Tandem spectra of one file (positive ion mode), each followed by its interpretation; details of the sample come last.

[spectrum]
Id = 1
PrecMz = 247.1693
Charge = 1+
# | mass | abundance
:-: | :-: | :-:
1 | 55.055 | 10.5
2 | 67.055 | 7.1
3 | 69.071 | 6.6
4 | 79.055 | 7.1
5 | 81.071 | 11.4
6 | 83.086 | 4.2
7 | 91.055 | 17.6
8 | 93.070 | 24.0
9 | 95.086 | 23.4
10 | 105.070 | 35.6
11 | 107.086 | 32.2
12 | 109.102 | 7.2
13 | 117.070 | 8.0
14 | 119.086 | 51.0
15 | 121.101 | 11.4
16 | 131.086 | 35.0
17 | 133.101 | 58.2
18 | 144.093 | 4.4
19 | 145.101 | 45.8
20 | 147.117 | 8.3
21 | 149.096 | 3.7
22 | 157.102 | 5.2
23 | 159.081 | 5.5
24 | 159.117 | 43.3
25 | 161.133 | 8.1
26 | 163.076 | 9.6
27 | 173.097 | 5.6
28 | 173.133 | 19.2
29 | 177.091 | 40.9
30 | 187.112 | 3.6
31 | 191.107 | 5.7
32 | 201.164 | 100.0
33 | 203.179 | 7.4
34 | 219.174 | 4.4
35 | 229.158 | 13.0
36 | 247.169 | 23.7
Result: C16H23O2+; most likely C16H22O2 as [M+H]+. No structure assigned. CE 27.5.
Peak formulas, by exact mass: 55.055 C4H7+; 67.055 C5H7+; 69.071 C5H9+; 79.055 C6H7+; 81.071 C6H9+; 83.086 C6H11+; 91.055 C7H7+; 93.070 C7H9+; 95.086 C7H11+; 105.070 C8H9+; 107.086 C8H11+; 109.102 C8H13+; 117.070 C9H9+; 119.086 C9H11+; 121.101 C9H13+; 131.086 C10H11+; 133.101 C10H13+; 145.101 C11H13+; 147.117 C11H15+; 157.102 C12H13+; 159.081 C11H11O+; 159.117 C12H15+; 161.133 C12H17+; 163.076 C10H11O2+; 173.097 C12H13O+; 173.133 C13H17+; 177.091 C11H13O2+; 191.107 C12H15O2+; 201.164 C15H21+; 203.179 C15H23+; 219.174 C15H23O+; 229.158 C16H21O+; 247.169 precursor

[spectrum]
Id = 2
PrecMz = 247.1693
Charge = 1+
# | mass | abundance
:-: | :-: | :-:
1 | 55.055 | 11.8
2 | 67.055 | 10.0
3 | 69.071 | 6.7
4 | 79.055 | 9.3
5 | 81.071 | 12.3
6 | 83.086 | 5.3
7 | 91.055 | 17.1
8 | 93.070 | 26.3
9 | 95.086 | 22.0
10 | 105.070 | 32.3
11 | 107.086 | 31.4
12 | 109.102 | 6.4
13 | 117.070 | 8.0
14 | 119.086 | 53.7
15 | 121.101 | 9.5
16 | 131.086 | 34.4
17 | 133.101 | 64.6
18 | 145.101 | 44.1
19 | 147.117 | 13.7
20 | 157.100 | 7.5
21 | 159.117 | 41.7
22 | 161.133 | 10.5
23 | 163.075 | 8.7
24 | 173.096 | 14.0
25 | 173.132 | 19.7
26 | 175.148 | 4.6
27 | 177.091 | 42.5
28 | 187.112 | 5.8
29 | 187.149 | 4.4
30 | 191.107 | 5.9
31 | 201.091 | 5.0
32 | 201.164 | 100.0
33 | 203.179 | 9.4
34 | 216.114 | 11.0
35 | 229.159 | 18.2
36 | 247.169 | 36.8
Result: C16H23O2+; most likely C16H22O2 as [M+H]+. No structure assigned. CE 27.5.
Peak formulas, by exact mass: 55.055 C4H7+; 67.055 C5H7+; 69.071 C5H9+; 79.055 C6H7+; 81.071 C6H9+; 83.086 C6H11+; 91.055 C7H7+; 93.070 C7H9+; 95.086 C7H11+; 105.070 C8H9+; 107.086 C8H11+; 109.102 C8H13+; 117.070 C9H9+; 119.086 C9H11+; 121.101 C9H13+; 131.086 C10H11+; 133.101 C10H13+; 145.101 C11H13+; 147.117 C11H15+; 159.117 C12H15+; 161.133 C12H17+; 163.075 C10H11O2+; 173.096 C12H13O+; 173.132 C13H17+; 175.148 C13H19+; 177.091 C11H13O2+; 187.112 C13H15O+; 187.149 C14H19+; 191.107 C12H15O2+; 201.164 C15H21+; 203.179 C15H23+; 229.159 C16H21O+; 247.169 precursor

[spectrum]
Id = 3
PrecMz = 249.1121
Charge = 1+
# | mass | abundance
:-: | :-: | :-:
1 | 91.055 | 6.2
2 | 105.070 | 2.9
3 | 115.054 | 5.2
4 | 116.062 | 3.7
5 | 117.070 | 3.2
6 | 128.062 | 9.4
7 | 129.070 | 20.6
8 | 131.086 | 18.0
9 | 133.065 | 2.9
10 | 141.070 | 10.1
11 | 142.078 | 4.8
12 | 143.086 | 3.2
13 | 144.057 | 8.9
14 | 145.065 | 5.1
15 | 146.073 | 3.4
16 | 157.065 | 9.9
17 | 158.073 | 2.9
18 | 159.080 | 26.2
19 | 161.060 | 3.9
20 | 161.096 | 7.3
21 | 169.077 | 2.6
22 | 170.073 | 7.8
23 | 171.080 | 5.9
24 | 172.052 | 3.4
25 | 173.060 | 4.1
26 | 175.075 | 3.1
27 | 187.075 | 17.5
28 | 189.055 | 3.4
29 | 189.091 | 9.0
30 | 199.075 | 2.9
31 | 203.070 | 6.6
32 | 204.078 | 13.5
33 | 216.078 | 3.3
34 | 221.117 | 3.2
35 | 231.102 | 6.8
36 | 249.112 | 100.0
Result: Ion formula C14H17O4+; adduct and structure open. CE 27.5.
Peak formulas, by exact mass: 91.055 C7H7+; 105.070 C8H9+; 115.054 C9H7+; 116.062 C9H8+•; 117.070 C9H9+; 128.062 C10H8+•; 129.070 C10H9+; 131.086 C10H11+; 133.065 C9H9O+; 141.070 C11H9+; 142.078 C11H10+•; 143.086 C11H11+; 144.057 C10H8O+•; 145.065 C10H9O+; 146.073 C10H10O+•; 157.065 C11H9O+; 158.073 C11H10O+•; 159.080 C11H11O+; 161.060 C10H9O2+; 161.096 C11H13O+; 170.073 C12H10O+•; 171.080 C12H11O+; 172.052 C11H8O2+•; 173.060 C11H9O2+; 175.075 C11H11O2+; 187.075 C12H11O2+; 189.055 C11H9O3+; 189.091 C12H13O2+; 199.075 C13H11O2+; 203.070 C12H11O3+; 204.078 C12H12O3+•; 216.078 C13H12O3+•; 221.117 C13H17O3+; 231.102 C14H15O3+; 249.112 precursor

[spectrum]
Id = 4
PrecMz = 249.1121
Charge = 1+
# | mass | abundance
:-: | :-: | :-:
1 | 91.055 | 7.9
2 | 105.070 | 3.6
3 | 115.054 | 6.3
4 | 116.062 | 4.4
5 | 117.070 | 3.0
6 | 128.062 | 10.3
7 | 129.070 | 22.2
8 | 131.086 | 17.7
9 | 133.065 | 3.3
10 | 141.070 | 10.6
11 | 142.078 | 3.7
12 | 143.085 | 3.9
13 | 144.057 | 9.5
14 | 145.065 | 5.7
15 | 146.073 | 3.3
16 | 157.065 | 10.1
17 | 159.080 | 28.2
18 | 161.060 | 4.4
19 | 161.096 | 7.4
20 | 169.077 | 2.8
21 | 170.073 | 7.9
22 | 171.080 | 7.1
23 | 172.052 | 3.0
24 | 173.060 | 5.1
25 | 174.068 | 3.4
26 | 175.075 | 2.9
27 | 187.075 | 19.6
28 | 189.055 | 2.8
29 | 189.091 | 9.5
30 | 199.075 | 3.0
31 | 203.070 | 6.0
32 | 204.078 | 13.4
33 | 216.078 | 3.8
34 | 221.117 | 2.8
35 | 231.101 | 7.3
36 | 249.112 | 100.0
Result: Ion formula C14H17O4+; adduct and structure open. CE 27.5.
Peak formulas, by exact mass: 91.055 C7H7+; 105.070 C8H9+; 115.054 C9H7+; 116.062 C9H8+•; 117.070 C9H9+; 128.062 C10H8+•; 129.070 C10H9+; 131.086 C10H11+; 133.065 C9H9O+; 141.070 C11H9+; 142.078 C11H10+•; 143.085 C11H11+; 144.057 C10H8O+•; 145.065 C10H9O+; 146.073 C10H10O+•; 157.065 C11H9O+; 159.080 C11H11O+; 161.060 C10H9O2+; 161.096 C11H13O+; 170.073 C12H10O+•; 171.080 C12H11O+; 172.052 C11H8O2+•; 173.060 C11H9O2+; 174.068 C11H10O2+•; 175.075 C11H11O2+; 187.075 C12H11O2+; 189.055 C11H9O3+; 189.091 C12H13O2+; 199.075 C13H11O2+; 203.070 C12H11O3+; 204.078 C12H12O3+•; 216.078 C13H12O3+•; 221.117 C13H17O3+; 231.101 C14H15O3+; 249.112 precursor

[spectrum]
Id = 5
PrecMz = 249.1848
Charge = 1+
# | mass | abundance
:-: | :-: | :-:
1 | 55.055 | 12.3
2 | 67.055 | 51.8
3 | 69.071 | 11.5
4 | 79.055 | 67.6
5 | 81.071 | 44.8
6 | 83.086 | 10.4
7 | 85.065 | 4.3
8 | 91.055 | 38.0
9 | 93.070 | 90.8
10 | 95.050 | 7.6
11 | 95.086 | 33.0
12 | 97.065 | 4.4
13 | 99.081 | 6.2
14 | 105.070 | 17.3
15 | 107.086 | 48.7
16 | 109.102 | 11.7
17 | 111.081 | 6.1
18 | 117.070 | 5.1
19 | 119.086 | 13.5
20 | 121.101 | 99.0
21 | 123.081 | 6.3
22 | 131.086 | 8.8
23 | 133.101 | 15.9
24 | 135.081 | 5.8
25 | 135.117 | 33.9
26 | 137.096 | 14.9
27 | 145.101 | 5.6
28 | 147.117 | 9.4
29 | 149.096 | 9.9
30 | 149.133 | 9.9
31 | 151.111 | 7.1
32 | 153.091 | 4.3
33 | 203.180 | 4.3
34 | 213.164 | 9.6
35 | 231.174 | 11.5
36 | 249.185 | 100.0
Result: Ion formula C16H25O2+; adduct and structure open. CE 27.5.
Peak formulas, by exact mass: 55.055 C4H7+; 67.055 C5H7+; 69.071 C5H9+; 79.055 C6H7+; 81.071 C6H9+; 83.086 C6H11+; 85.065 C5H9O+; 91.055 C7H7+; 93.070 C7H9+; 95.050 C6H7O+; 95.086 C7H11+; 97.065 C6H9O+; 99.081 C6H11O+; 105.070 C8H9+; 107.086 C8H11+; 109.102 C8H13+; 111.081 C7H11O+; 117.070 C9H9+; 119.086 C9H11+; 121.101 C9H13+; 123.081 C8H11O+; 131.086 C10H11+; 133.101 C10H13+; 135.081 C9H11O+; 135.117 C10H15+; 137.096 C9H13O+; 145.101 C11H13+; 147.117 C11H15+; 149.096 C10H13O+; 149.133 C11H17+; 151.111 C10H15O+; 153.091 C9H13O2+; 203.180 C15H23+; 213.164 C16H21+; 231.174 C16H23O+; 249.185 precursor

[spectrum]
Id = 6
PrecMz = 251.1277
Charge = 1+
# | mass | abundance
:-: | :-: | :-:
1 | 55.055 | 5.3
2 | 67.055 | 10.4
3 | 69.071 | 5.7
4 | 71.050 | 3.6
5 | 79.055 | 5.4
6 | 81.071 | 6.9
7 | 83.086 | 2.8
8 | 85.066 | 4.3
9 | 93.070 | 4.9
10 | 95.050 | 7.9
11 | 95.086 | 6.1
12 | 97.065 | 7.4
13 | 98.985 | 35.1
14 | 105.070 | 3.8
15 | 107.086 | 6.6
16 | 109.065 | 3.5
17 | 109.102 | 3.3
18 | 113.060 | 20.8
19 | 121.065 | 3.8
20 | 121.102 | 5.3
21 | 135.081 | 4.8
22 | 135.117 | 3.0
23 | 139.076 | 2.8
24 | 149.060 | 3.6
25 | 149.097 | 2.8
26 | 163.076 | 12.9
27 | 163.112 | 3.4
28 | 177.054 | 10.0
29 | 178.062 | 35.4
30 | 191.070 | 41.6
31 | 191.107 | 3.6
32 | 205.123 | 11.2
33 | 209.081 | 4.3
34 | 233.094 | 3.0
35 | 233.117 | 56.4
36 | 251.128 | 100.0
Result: Ion formula C14H19O4+; adduct and structure open. CE 27.5.
Peak formulas, by exact mass: 55.055 C4H7+; 67.055 C5H7+; 69.071 C5H9+; 71.050 C4H7O+; 79.055 C6H7+; 81.071 C6H9+; 83.086 C6H11+; 85.066 C5H9O+; 93.070 C7H9+; 95.050 C6H7O+; 95.086 C7H11+; 97.065 C6H9O+; 105.070 C8H9+; 107.086 C8H11+; 109.065 C7H9O+; 109.102 C8H13+; 113.060 C6H9O2+; 121.065 C8H9O+; 121.102 C9H13+; 135.081 C9H11O+; 135.117 C10H15+; 139.076 C8H11O2+; 149.060 C9H9O2+; 149.097 C10H13O+; 163.076 C10H11O2+; 163.112 C11H15O+; 177.054 C10H9O3+; 178.062 C10H10O3+•; 191.070 C11H11O3+; 191.107 C12H15O2+; 205.123 C13H17O2+; 209.081 C11H13O4+; 233.117 C14H17O3+; 251.128 precursor

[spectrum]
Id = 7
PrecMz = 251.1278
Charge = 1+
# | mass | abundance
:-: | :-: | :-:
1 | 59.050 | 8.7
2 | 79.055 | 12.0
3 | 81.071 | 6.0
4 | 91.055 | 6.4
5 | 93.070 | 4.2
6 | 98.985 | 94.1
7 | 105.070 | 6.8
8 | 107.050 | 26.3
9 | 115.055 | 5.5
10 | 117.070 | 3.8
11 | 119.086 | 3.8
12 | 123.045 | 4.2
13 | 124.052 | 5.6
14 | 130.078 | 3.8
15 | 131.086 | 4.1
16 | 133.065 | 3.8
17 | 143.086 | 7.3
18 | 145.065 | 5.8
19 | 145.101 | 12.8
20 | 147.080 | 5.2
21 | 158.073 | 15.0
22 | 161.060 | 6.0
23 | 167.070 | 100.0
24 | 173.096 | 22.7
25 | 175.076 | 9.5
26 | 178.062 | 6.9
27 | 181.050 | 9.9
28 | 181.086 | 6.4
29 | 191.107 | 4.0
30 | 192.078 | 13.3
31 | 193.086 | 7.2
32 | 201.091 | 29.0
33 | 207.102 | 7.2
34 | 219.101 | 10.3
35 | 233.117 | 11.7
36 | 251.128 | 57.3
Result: Ion formula C14H19O4+; adduct and structure open. CE 27.5.
Peak formulas, by exact mass: 59.050 C3H7O+; 79.055 C6H7+; 81.071 C6H9+; 91.055 C7H7+; 93.070 C7H9+; 105.070 C8H9+; 107.050 C7H7O+; 115.055 C9H7+; 123.045 C7H7O2+; 131.086 C10H11+; 143.086 C11H11+; 145.065 C10H9O+; 145.101 C11H13+; 147.080 C10H11O+; 158.073 C11H10O+•; 161.060 C10H9O2+; 167.070 C9H11O3+; 173.096 C12H13O+; 175.076 C11H11O2+; 181.050 C9H9O4+; 181.086 C10H13O3+; 191.107 C12H15O2+; 192.078 C11H12O3+•; 193.086 C11H13O3+; 201.091 C13H13O2+; 207.102 C12H15O3+; 219.101 C13H15O3+; 233.117 C14H17O3+; 251.128 precursor

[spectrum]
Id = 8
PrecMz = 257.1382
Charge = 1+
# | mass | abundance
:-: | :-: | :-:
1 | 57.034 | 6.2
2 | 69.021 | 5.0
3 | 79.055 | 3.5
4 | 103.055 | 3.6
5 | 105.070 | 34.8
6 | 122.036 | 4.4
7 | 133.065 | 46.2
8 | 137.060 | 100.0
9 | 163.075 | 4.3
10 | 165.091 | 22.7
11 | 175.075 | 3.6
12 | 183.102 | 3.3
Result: C13H21O5+; most likely C13H20O5 as [M+H]+. No structure assigned. CE 27.5.
Chance of each structure for C13H20O5 [M+H]+: 2-[4-(3-Hydroxypropyl)-2-methoxyphenoxy]-1,3-propanediol, COc1cc(CCCO)ccc1OC(CO)CO: 50%; not listed: 50%
Peak formulas, by exact mass: 57.034 C3H5O+; 105.070 C8H9+; 133.065 C9H9O+; 137.060 C8H9O2+; 163.075 C10H11O2+; 165.091 C10H13O2+

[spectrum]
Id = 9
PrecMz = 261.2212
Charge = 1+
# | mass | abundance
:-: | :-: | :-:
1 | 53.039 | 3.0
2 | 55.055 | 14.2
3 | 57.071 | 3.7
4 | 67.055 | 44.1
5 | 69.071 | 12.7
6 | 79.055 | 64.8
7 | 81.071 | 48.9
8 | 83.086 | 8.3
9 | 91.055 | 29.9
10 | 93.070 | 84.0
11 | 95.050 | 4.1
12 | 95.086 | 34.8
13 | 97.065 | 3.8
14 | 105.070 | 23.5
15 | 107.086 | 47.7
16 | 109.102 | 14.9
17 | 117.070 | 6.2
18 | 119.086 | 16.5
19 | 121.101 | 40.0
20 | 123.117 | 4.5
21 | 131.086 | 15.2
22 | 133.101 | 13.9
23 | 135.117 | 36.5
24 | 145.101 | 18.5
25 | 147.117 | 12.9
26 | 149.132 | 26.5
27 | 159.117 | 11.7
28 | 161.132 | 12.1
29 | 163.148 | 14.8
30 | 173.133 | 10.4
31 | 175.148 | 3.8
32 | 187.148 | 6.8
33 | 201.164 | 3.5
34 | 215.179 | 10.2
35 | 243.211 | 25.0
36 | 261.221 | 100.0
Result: Ion formula C18H29O+; adduct and structure open. CE 27.5.
Peak formulas, by exact mass: 55.055 C4H7+; 57.071 C4H9+; 67.055 C5H7+; 69.071 C5H9+; 79.055 C6H7+; 81.071 C6H9+; 83.086 C6H11+; 91.055 C7H7+; 93.070 C7H9+; 95.050 C6H7O+; 95.086 C7H11+; 97.065 C6H9O+; 105.070 C8H9+; 107.086 C8H11+; 109.102 C8H13+; 117.070 C9H9+; 119.086 C9H11+; 121.101 C9H13+; 123.117 C9H15+; 131.086 C10H11+; 133.101 C10H13+; 135.117 C10H15+; 145.101 C11H13+; 147.117 C11H15+; 149.132 C11H17+; 159.117 C12H15+; 161.132 C12H17+; 163.148 C12H19+; 173.133 C13H17+; 175.148 C13H19+; 187.148 C14H19+; 201.164 C15H21+; 215.179 C16H23+; 243.211 C18H27+; 261.221 precursor

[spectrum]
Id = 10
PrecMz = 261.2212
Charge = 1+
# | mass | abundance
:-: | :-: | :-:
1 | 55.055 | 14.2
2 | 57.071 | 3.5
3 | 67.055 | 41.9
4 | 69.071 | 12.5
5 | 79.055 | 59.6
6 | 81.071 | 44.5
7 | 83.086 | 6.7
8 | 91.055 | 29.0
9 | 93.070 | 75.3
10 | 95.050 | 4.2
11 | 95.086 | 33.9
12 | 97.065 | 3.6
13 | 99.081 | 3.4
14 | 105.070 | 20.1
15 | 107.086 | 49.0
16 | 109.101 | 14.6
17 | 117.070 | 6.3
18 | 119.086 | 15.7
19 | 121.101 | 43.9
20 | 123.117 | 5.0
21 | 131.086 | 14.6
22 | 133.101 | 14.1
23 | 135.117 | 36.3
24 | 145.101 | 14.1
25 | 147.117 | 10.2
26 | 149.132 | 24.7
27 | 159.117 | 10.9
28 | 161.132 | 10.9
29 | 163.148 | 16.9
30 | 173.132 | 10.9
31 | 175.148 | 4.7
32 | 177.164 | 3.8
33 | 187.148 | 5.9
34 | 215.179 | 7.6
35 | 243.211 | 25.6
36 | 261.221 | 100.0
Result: Ion formula C18H29O+; adduct and structure open. CE 27.5.
Peak formulas, by exact mass: 55.055 C4H7+; 57.071 C4H9+; 67.055 C5H7+; 69.071 C5H9+; 79.055 C6H7+; 81.071 C6H9+; 83.086 C6H11+; 91.055 C7H7+; 93.070 C7H9+; 95.050 C6H7O+; 95.086 C7H11+; 97.065 C6H9O+; 99.081 C6H11O+; 105.070 C8H9+; 107.086 C8H11+; 109.101 C8H13+; 117.070 C9H9+; 119.086 C9H11+; 121.101 C9H13+; 123.117 C9H15+; 131.086 C10H11+; 133.101 C10H13+; 135.117 C10H15+; 145.101 C11H13+; 147.117 C11H15+; 149.132 C11H17+; 159.117 C12H15+; 161.132 C12H17+; 163.148 C12H19+; 173.132 C13H17+; 175.148 C13H19+; 177.164 C13H21+; 187.148 C14H19+; 215.179 C16H23+; 243.211 C18H27+; 261.221 precursor

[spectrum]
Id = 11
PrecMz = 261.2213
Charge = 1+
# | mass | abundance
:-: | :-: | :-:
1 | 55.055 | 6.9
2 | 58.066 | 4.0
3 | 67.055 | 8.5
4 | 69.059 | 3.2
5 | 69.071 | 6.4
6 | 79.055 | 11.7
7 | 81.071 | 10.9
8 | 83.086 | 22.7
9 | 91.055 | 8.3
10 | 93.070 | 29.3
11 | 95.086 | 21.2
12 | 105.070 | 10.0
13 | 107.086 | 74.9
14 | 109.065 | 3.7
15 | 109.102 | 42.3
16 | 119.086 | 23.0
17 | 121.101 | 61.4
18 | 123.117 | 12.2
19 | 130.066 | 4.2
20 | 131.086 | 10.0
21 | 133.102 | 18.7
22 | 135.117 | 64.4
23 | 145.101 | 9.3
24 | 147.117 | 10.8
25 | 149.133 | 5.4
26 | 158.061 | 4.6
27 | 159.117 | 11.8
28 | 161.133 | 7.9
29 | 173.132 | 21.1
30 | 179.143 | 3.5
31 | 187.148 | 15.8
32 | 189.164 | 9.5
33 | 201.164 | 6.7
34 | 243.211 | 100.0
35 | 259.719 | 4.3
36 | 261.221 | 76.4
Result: Ion formula C18H29O+; adduct and structure open. Class: Fatty Acyls. CE 27.5.
Peak formulas, by exact mass: 55.055 C4H7+; 67.055 C5H7+; 69.071 C5H9+; 79.055 C6H7+; 81.071 C6H9+; 83.086 C6H11+; 91.055 C7H7+; 93.070 C7H9+; 95.086 C7H11+; 105.070 C8H9+; 107.086 C8H11+; 109.102 C8H13+; 119.086 C9H11+; 121.101 C9H13+; 123.117 C9H15+; 131.086 C10H11+; 133.102 C10H13+; 135.117 C10H15+; 145.101 C11H13+; 147.117 C11H15+; 149.133 C11H17+; 159.117 C12H15+; 161.133 C12H17+; 173.132 C13H17+; 187.148 C14H19+; 189.164 C14H21+; 201.164 C15H21+; 243.211 C18H27+; 261.221 precursor

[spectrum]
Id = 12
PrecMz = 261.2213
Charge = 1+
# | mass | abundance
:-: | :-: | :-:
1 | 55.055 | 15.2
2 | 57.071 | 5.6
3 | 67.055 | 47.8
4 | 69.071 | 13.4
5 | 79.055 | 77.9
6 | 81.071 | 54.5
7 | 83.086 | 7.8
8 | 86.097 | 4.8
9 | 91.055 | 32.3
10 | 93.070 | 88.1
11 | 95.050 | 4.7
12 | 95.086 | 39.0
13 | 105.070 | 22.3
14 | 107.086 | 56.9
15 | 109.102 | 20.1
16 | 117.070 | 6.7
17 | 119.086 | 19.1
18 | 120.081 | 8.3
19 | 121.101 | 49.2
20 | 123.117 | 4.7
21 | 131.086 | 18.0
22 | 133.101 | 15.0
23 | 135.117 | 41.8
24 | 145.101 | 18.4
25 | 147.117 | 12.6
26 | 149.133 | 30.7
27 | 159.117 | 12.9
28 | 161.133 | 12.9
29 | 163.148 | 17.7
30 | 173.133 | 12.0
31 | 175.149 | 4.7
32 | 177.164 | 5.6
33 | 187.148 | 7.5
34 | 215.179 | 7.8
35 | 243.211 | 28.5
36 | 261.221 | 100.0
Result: Ion formula C18H29O+; adduct and structure open. CE 27.5.
Peak formulas, by exact mass: 55.055 C4H7+; 57.071 C4H9+; 67.055 C5H7+; 69.071 C5H9+; 79.055 C6H7+; 81.071 C6H9+; 83.086 C6H11+; 91.055 C7H7+; 93.070 C7H9+; 95.050 C6H7O+; 95.086 C7H11+; 105.070 C8H9+; 107.086 C8H11+; 109.102 C8H13+; 117.070 C9H9+; 119.086 C9H11+; 121.101 C9H13+; 123.117 C9H15+; 131.086 C10H11+; 133.101 C10H13+; 135.117 C10H15+; 145.101 C11H13+; 147.117 C11H15+; 149.133 C11H17+; 159.117 C12H15+; 161.133 C12H17+; 163.148 C12H19+; 173.133 C13H17+; 175.149 C13H19+; 177.164 C13H21+; 187.148 C14H19+; 215.179 C16H23+; 243.211 C18H27+; 261.221 precursor

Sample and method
Study organism: Callistemon rigidus
Instrument: Q Exactive
Title: Reference metabolome of Callistemon rigidus, several tissues, redundant spectra removed
